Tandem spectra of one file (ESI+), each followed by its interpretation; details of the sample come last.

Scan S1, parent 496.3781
(57.071 : 15) <C4H9+>, (60.045 : 13) <C2H6NO+>, (69.070 : 9) <C5H9+>, (74.097 : 100) <C4H12N+>, (81.070 : 20) <C6H9+>
(89.060 : 8), (93.070 : 12) <C7H9+>, (95.086 : 20) <C7H11+>, (105.070 : 11) <C8H9+>, (107.086 : 14) <C8H11+>
(109.101 : 25) <C8H13+>, (119.086 : 10) <C9H11+>, (121.101 : 16) <C9H13+>, (123.117 : 13) <C9H15+>, (131.086 : 8) <C10H11+>
(133.101 : 37) <C10H13+>, (135.117 : 16) <C10H15+>, (145.101 : 7) <C11H13+>, (147.117 : 16) <C11H15+>, (149.132 : 12) <C11H17+>
(159.117 : 14) <C12H15+>, (161.133 : 10) <C12H17+>, (163.112 : 8) <C11H15O+>, (173.132 : 21) <C13H17+>, (185.133 : 8) <C14H17+>
(187.112 : 13) <C13H15O+>, (255.210 : 8), (391.337 : 8) <C29H43+ loss of C3H7NO3>
Which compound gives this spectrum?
Ion formula C32H50NO3+; adduct and structure open. Confidence 0.99. Retention time: 10.1 min.

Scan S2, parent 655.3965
(74.097 : 14), (337.177 : 5) <C20H26NaO3+>, (355.187 : 100) <C20H28NaO4+>, (356.191 : 26), (357.198 : 4)
(655.397 : 16) <precursor>
Annotation?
C40H56NaO6+; most likely C40H56O6 as [M+Na]+. No structure assigned. Class: Prenol lipids. Confidence 0.91. Retention time: 10.1 min.

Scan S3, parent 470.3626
(57.071 : 14) <C4H9+>, (69.070 : 6) <C5H9+>, (74.097 : 100) <C4H12N+>, (75.100 : 5), (81.070 : 11) <C6H9+>
(93.070 : 7) <C7H9+>, (95.086 : 12) <C7H11+>, (105.070 : 5) <C8H9+>, (107.086 : 9) <C8H11+>, (109.102 : 13) <C8H13+>
(119.086 : 6) <C9H11+>, (121.101 : 10) <C9H13+>, (123.117 : 7) <C9H15+>, (131.086 : 4) <C10H11+>, (133.101 : 16) <C10H13+>
(135.117 : 10) <C10H15+>, (145.101 : 4) <C11H13+>, (147.117 : 10) <C11H15+>, (148.120 : 4), (149.133 : 5) <C11H17+>
(153.127 : 12) <C10H17O+>, (159.117 : 8) <C12H15+>, (161.132 : 6) <C12H17+>, (173.132 : 20) <C13H17+>, (185.132 : 4) <C14H17+>
(254.198 : 4), (255.210 : 7) <C19H27+>, (453.337 : 11) <C30H45O3+ loss of NH3>
Best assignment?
Ion formula C30H48NO3+; adduct and structure open. Confidence 0.99. Retention time: 10.1 min.

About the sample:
Source given for the study: environmental samples
Acquired on: Q Exactive HF
Preparation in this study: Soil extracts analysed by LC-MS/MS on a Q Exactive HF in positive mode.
Method: positive mode LC-MS/MS, Q Exactive HF
Setting: forest
Material: forest soil
Study: Tuebingen Forest Soil Meta-Metabolome
Keywords: Soil, Meta-Metabolome
